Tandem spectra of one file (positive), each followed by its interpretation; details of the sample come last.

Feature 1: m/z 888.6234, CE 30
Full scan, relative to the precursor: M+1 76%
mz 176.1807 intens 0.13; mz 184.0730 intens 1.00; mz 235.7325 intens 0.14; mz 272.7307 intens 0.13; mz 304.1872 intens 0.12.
Unassigned. Retention time: 9.0 min.

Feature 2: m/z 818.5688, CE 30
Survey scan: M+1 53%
mz 86.0962 intens 0.04; mz 184.0733 intens 1.00 (C5H15NO4P+).
Ion C47H81NO8P+, likely [M+H]+ of C47H80NO8P; structure open. Class: Glycerophospholipids. (p = 0.94). Retention time: 9.0 min.

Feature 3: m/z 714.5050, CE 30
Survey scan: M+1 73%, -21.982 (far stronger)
mz 86.0963 intens 0.29 (C5H12N+); mz 146.9817 intens 1.00 (C2H5NaO4P+); mz 184.0736 intens 0.23; mz 281.1935 intens 0.16; mz 509.4575 intens 0.33 (C35H59NO+•); mz 531.4386 intens 0.50; mz 655.4315 intens 0.47 (C34H65NaO8P+ (loss of C3H9N)).
Ion C37H74NNaO8P+, likely [M+Na]+ of C37H74NO8P; structure open. Class: Glycerophospholipids. (p = 0.97). Retention time: 9.0 min.

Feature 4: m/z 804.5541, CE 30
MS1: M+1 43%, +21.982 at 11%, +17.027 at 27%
mz 86.0963 intens 0.04 (C5H12N+); mz 124.9999 intens 0.02; mz 146.9824 intens 0.03; mz 184.0731 intens 1.00 (C5H15NO4P+); mz 185.0775 intens 0.02; mz 621.4818 intens 0.03.
Lipid PC 38:7 (C46H78NO8P, [M+H]+); chains and positions are not fixed. (p = 1.00). Retention time: 9.0 min.

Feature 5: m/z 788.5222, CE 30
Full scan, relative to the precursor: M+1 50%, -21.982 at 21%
mz 91.0539 intens 0.16 (C7H7+); mz 93.0698 intens 0.17 (C7H9+); mz 95.0852 intens 0.19 (C7H11+); mz 105.0696 intens 0.13 (C8H9+); mz 107.0851 intens 0.15 (C8H11+); mz 109.1010 intens 0.11 (C8H13+); mz 117.0698 intens 0.11 (C9H9+); mz 119.0854 intens 0.17 (C9H11+); mz 121.1007 intens 0.14 (C9H13+); mz 131.0852 intens 0.14 (C10H11+); mz 133.1007 intens 0.12 (C10H13+); mz 184.0732 intens 0.31 (C5H15NO4P+); mz 363.2894 intens 0.45 (C23H39O3+); mz 647.5033 intens 1.00 (C43H67O4+).
The ion is C45H75NO8P+. Class: Glycerophospholipids. (p = 1.00). Retention time: 9.0 min.

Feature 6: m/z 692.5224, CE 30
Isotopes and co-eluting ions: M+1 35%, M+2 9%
mz 86.0961 intens 0.02; mz 184.0730 intens 1.00 (C5H15NO4P+).
Fragments are those of a phosphatidylcholine. Mass fits PC 29:0, C37H74NO8P, as [M+H]+. Retention time: 9.0 min.

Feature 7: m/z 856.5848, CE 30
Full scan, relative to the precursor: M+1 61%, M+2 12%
mz 124.9998 intens 0.02; mz 184.0730 intens 1.00 (C5H15NO4P+).
Fragments are those of a phosphatidylcholine. Mass fits PC 42:9, C50H82NO8P, as [M+H]+. Retention time: 9.1 min.

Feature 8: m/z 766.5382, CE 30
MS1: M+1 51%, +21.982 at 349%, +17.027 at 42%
mz 81.0701 intens 0.13 (C6H9+); mz 91.0544 intens 0.08 (C7H7+); mz 93.0697 intens 0.08 (C7H9+); mz 95.0852 intens 0.11 (C7H11+); mz 97.1010 intens 0.09 (C7H13+); mz 105.0697 intens 0.08 (C8H9+); mz 119.0858 intens 0.15 (C9H11+); mz 121.1011 intens 0.10 (C9H13+); mz 135.1174 intens 0.07 (C10H15+); mz 170.0575 intens 0.36 (C4H13NO4P+); mz 184.0730 intens 0.83 (C5H15NO4P+); mz 339.2892 intens 0.22 (C21H39O3+); mz 597.4873 intens 1.00 (C39H65O4+); mz 598.4891 intens 0.12.
The ion is C43H77NO8P+. Class: Glycerophospholipids. (p = 1.00). Retention time: 9.1 min.

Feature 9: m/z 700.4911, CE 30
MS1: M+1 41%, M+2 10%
mz 81.0698 intens 0.09 (C6H9+); mz 93.0697 intens 0.07 (C7H9+); mz 95.0853 intens 0.11 (C7H11+); mz 107.0854 intens 0.05 (C8H11+); mz 109.1008 intens 0.08 (C8H13+); mz 121.1012 intens 0.06 (C9H13+); mz 123.1171 intens 0.06 (C9H15+); mz 135.1171 intens 0.04 (C10H15+); mz 137.1326 intens 0.04; mz 163.1481 intens 0.06 (C12H19+); mz 299.2580 intens 0.18 (C18H35O3+); mz 304.2640 intens 0.04; mz 559.4717 intens 1.00 (C36H63O4+); mz 560.4747 intens 0.14.
phosphatidylethanolamine; PE 33:3; C38H70NO8P; [M+H]+. Retention time: 9.1 min.

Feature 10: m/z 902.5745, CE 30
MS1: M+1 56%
mz 95.0851 intens 0.15 (C7H11+); mz 97.1010 intens 0.06 (C7H13+); mz 107.0857 intens 0.04 (C8H11+); mz 109.1016 intens 0.06 (C8H13+); mz 117.0698 intens 0.08 (C9H9+); mz 119.0854 intens 0.04 (C9H11+); mz 131.0863 intens 0.09; mz 133.1004 intens 0.04; mz 145.1009 intens 0.08 (C11H13+); mz 184.0731 intens 0.04; mz 201.1632 intens 0.05 (C15H21+); mz 341.3048 intens 0.66 (C21H41O3+); mz 625.5181 intens 1.00 (C41H69O4+); mz 626.5203 intens 0.11.
phosphatidylinositol; PI 38:5; C47H81O13P; [M+NH4]+. Retention time: 9.2 min.

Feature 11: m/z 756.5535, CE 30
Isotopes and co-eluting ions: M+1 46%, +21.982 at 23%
mz 86.0962 intens 0.03; mz 184.0733 intens 1.00 (C5H15NO4P+).
Ion C42H79NO8P+, likely [M+H]+ of C42H78NO8P; structure open. Class: Glycerophospholipids. (p = 0.98). Retention time: 9.2 min.

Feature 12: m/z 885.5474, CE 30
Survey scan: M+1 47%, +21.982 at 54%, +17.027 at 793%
mz 93.0700 intens 0.12 (C7H9+); mz 95.0852 intens 0.18 (C7H11+); mz 109.1012 intens 0.13 (C8H13+); mz 117.0700 intens 0.08 (C9H9+); mz 119.0857 intens 0.09 (C9H11+); mz 131.0858 intens 0.16 (C10H11+); mz 133.1011 intens 0.09 (C10H13+); mz 145.1014 intens 0.13 (C11H13+); mz 159.1172 intens 0.11 (C12H15+); mz 184.0737 intens 0.16; mz 201.1647 intens 0.12; mz 267.2110 intens 0.09 (C20H27+); mz 341.3040 intens 1.00 (C21H41O3+); mz 625.5182 intens 0.79 (C41H69O4+).
Ion C47H82O13P+, likely [M+H]+ of C47H81O13P; structure open. Class: Glycerophospholipids. (p = 0.96). Retention time: 9.2 min.

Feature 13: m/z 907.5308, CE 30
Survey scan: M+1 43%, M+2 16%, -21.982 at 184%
mz 173.1009 intens 0.03; mz 265.0062 intens 0.05; mz 283.0186 intens 1.00 (C6H13NaO9P+); mz 341.3050 intens 0.05 (C21H41O3+); mz 357.2509 intens 0.03; mz 359.8210 intens 0.04; mz 577.3577 intens 0.04; mz 625.5196 intens 0.10 (C41H69O4+); mz 647.4979 intens 0.25; mz 648.5096 intens 0.04; mz 907.5303 intens 0.08 (precursor).
Ion C47H81NaO13P+, likely [M+Na]+ of C47H81O13P; structure open. Class: Glycerophospholipids. (p = 0.96). Retention time: 9.2 min.

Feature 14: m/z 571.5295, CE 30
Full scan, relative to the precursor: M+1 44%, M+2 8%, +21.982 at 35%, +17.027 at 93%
mz 85.1015 intens 0.49 (C6H13+); mz 97.1013 intens 1.00 (C7H13+); mz 111.1163 intens 0.59 (C8H15+); mz 125.1323 intens 0.40 (C9H17+); mz 133.0861 intens 0.52; mz 313.2739 intens 0.39 (C19H37O3+); mz 557.4337 intens 0.43.
Best formula C35H70O5 as [M+H]+; not identified further. Retention time: 9.3 min.

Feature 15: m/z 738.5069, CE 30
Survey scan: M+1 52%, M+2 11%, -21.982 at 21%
mz 79.0542 intens 0.08 (C6H7+); mz 81.0699 intens 0.09 (C6H9+); mz 91.0542 intens 0.08 (C7H7+); mz 93.0697 intens 0.06 (C7H9+); mz 95.0852 intens 0.15 (C7H11+); mz 97.1013 intens 0.07 (C7H13+); mz 109.1013 intens 0.08 (C8H13+); mz 119.0852 intens 0.14 (C9H11+); mz 121.1014 intens 0.08 (C9H13+); mz 161.1324 intens 0.10 (C12H17+); mz 265.2536 intens 0.08; mz 339.2885 intens 0.24 (C21H39O3+); mz 597.4872 intens 1.00 (C39H65O4+); mz 598.4939 intens 0.14 (C35H69NO4P+).
Lipid: PE 36:5 (C41H72NO8P, [M+H]+). Retention time: 9.3 min.

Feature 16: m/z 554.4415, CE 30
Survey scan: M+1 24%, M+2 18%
mz 77.0952 intens 0.03; mz 89.0562 intens 0.03; mz 115.0393 intens 0.05 (C5H7O3+); mz 123.1164 intens 0.16 (C9H15+); mz 283.2635 intens 0.14 (C18H35O2+); mz 340.3203 intens 1.00 (C21H42NO2+); mz 341.3223 intens 0.03; mz 366.3326 intens 0.04; mz 554.4412 intens 0.27 (precursor).
The ion is C32H60NO6+. Class: Fatty Acyls. (p = 0.96). Retention time: 9.3 min.

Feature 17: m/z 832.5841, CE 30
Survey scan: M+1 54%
mz 184.0733 intens 1.00 (C5H15NO4P+).
Ion C48H83NO8P+, likely [M+H]+ of C48H82NO8P; structure open. Class: Glycerophospholipids. (p = 0.99). Retention time: 9.4 min.

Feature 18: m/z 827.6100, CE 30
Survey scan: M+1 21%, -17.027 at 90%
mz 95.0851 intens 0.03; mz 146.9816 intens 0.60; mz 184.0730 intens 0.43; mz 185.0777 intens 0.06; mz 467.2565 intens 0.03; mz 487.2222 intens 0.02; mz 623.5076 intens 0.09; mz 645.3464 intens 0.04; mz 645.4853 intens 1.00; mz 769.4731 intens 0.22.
Unknown. Retention time: 9.4 min.

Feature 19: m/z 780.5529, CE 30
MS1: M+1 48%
mz 86.0962 intens 0.03; mz 184.0733 intens 1.00 (C5H15NO4P+).
Ion C44H79NO8P+, likely [M+H]+ of C44H78NO8P; structure open. Class: Glycerophospholipids. (p = 1.00). Retention time: 9.4 min.

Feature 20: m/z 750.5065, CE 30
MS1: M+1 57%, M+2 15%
mz 81.0696 intens 0.13 (C6H9+); mz 91.0538 intens 0.10 (C7H7+); mz 93.0697 intens 0.10 (C7H9+); mz 95.0851 intens 0.19 (C7H11+); mz 107.0854 intens 0.09 (C8H11+); mz 109.1010 intens 0.09 (C8H13+); mz 117.0695 intens 0.08 (C9H9+); mz 119.0855 intens 0.07 (C9H11+); mz 121.1006 intens 0.11 (C9H13+); mz 131.0852 intens 0.12 (C10H11+); mz 135.1163 intens 0.13 (C10H15+); mz 325.2733 intens 0.70 (C20H37O3+); mz 609.4871 intens 1.00 (C40H65O4+); mz 610.4943 intens 0.15 (C36H69NO4P+).
phosphatidylethanolamine; PE 37:6; C42H72NO8P; [M+H]+. Sum composition; the individual chains are not resolved. Retention time: 9.4 min.

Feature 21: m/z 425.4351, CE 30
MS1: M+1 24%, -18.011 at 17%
mz 69.0697 intens 0.45 (C5H9+); mz 71.0853 intens 0.49 (C5H11+); mz 81.0700 intens 0.55 (C6H9+); mz 83.0855 intens 0.38 (C6H11+); mz 85.1011 intens 0.26 (C6H13+); mz 95.0855 intens 1.00 (C7H11+); mz 97.1011 intens 0.52 (C7H13+); mz 109.1009 intens 0.48 (C8H13+); mz 123.1166 intens 0.34 (C9H15+); mz 140.8529 intens 0.29.
Ion C28H57O2+, likely [M+H]+ of C28H56O2; structure open. Class: Fatty Acyls. (p = 0.87). Retention time: 9.5 min.
Structure candidates for C28H56O2 [M+H]+, most likely first: octacos-11-ene-1,28-diol, OCCCCCCCCCCC=CCCCCCCCCCCCCCCCCO (0.05); 16-hydroxy-26-methylheptacosan-2-one, CC(=O)CCCCCCCCCCCCCC(O)CCCCCCCCCC(C)C (0.04); octacos-10-ene-1,12-diol, CCCCCCCCCCCCCCCCC(O)C=CCCCCCCCCCO (0.04); 5-hydroxyoctacosan-9-one, CCCCCCCCCCCCCCCCCCCC(=O)CCCC(O)CCCC (0.03); something else (0.84)

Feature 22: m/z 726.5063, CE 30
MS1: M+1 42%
mz 81.0700 intens 0.07 (C6H9+); mz 83.0854 intens 0.05 (C6H11+); mz 85.1013 intens 0.05 (C6H13+); mz 93.0698 intens 0.04 (C7H9+); mz 95.0853 intens 0.08 (C7H11+); mz 97.1015 intens 0.06 (C7H13+); mz 105.0703 intens 0.04 (C8H9+); mz 109.1011 intens 0.07 (C8H13+); mz 111.1168 intens 0.05 (C8H15+); mz 119.0853 intens 0.06 (C9H11+); mz 161.1326 intens 0.08 (C12H17+); mz 228.1523 intens 0.03; mz 585.4865 intens 1.00 (C38H65O4+); mz 586.4896 intens 0.10.
Level 3: PE 35:4 | C40H72NO8P | [M+H]+. Retention time: 9.5 min.

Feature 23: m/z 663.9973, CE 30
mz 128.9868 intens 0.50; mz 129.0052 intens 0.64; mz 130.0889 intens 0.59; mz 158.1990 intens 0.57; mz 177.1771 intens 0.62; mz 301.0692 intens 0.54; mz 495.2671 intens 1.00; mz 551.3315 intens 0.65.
No confident match or formula. Retention time: 9.5 min.

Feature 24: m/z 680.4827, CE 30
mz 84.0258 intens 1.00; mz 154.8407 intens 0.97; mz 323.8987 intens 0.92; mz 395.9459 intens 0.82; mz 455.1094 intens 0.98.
No annotation. Retention time: 9.5 min.

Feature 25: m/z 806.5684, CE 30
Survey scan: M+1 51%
mz 86.0962 intens 0.03; mz 184.0733 intens 1.00 (C5H15NO4P+).
Lipid PC 38:6 (C46H80NO8P, [M+H]+); chains and positions are not fixed. (p = 0.96). Retention time: 9.5 min.

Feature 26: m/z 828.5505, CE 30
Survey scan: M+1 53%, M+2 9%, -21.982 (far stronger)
mz 95.0854 intens 0.02; mz 146.9816 intens 0.53 (C2H5NaO4P+); mz 339.2890 intens 0.06 (C21H39O3+); mz 487.2218 intens 0.04; mz 623.5030 intens 0.09 (C41H67O4+); mz 645.4849 intens 1.00; mz 646.4886 intens 0.11; mz 769.4768 intens 0.29 (C43H71NaO8P+ (loss of C3H9N)); mz 770.4788 intens 0.03; mz 828.5502 intens 0.14 (precursor).
The ion is C46H80NNaO8P+. Class: Glycerophospholipids. (p = 0.99). Retention time: 9.6 min.

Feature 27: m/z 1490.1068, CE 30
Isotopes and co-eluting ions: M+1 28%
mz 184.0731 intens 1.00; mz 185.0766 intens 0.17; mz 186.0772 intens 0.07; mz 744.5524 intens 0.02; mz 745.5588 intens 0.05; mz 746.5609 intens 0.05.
Unknown. Retention time: 9.7 min.

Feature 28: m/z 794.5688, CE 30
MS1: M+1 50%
mz 86.0962 intens 0.03; mz 184.0733 intens 1.00 (C5H15NO4P+).
Ion C45H81NO8P+, likely [M+H]+ of C45H80NO8P; structure open. Class: Glycerophospholipids. (p = 1.00). Retention time: 9.7 min.

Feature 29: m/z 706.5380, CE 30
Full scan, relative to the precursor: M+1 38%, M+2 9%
mz 86.0963 intens 0.02; mz 184.0733 intens 1.00 (C5H15NO4P+).
Ion C38H77NO8P+, likely [M+H]+ of C38H76NO8P; structure open. Class: Glycerophospholipids. (p = 0.97). Retention time: 9.7 min.

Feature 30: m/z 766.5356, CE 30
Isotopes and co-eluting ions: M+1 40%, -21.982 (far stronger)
mz 81.0698 intens 0.03; mz 86.0962 intens 0.23 (C5H12N+); mz 95.0855 intens 0.05 (C7H11+); mz 123.1168 intens 0.03; mz 146.9816 intens 1.00 (C2H5NaO4P+); mz 184.0729 intens 0.07; mz 465.2373 intens 0.05 (C23H39NaO6P+); mz 561.4871 intens 0.31 (C36H65O4+); mz 562.4907 intens 0.04; mz 583.4694 intens 0.83; mz 584.4721 intens 0.08; mz 707.4626 intens 0.42 (C38H69NaO8P+ (loss of C3H9N)); mz 708.4656 intens 0.04; mz 766.5341 intens 0.27 (precursor).
Ion C41H78NNaO8P+, likely [M+Na]+ of C41H78NO8P; structure open. Class: Glycerophospholipids. (p = 0.97). Retention time: 9.7 min.

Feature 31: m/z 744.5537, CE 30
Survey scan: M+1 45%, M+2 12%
mz 86.0963 intens 0.02; mz 184.0733 intens 1.00 (C5H15NO4P+).
Ion C41H79NO8P+, likely [M+H]+ of C41H78NO8P; structure open. Class: Glycerophospholipids. (p = 1.00). Retention time: 9.7 min.

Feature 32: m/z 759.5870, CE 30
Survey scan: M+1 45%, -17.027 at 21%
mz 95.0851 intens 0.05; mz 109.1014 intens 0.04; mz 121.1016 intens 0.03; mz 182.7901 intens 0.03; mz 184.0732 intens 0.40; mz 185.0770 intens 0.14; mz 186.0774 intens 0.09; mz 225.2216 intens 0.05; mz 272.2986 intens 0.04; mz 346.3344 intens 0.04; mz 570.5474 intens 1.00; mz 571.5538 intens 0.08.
Unassigned. Retention time: 9.7 min.

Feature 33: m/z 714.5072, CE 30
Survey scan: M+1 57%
mz 81.0698 intens 0.08 (C6H9+); mz 83.0855 intens 0.04 (C6H11+); mz 95.0854 intens 0.11 (C7H11+); mz 97.1012 intens 0.03; mz 109.1010 intens 0.07 (C8H13+); mz 111.1166 intens 0.03; mz 121.1011 intens 0.07 (C9H13+); mz 123.1171 intens 0.05 (C9H15+); mz 135.1166 intens 0.04 (C10H15+); mz 137.1321 intens 0.03; mz 149.1328 intens 0.03; mz 237.2223 intens 0.04; mz 573.4879 intens 1.00 (C37H65O4+); mz 574.4913 intens 0.10.
phosphatidylethanolamine; PE 34:3; C39H72NO8P; [M+H]+. Only the total of carbons and double bonds is known. Retention time: 9.8 min.

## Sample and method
Organism: Caenorhabditis elegans
MS platform: Thermo Orbitrap ID-X Tribrid
Study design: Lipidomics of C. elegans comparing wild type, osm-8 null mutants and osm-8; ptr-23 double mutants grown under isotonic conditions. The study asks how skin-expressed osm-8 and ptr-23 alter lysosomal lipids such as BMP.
This injection: method: positive mode lipidomics, C18; genotype: wild type; material: whole worms (day 1 adults); time: day 1 adult; medium: NGM plates with OP50, 51 mM NaCl
Dataset: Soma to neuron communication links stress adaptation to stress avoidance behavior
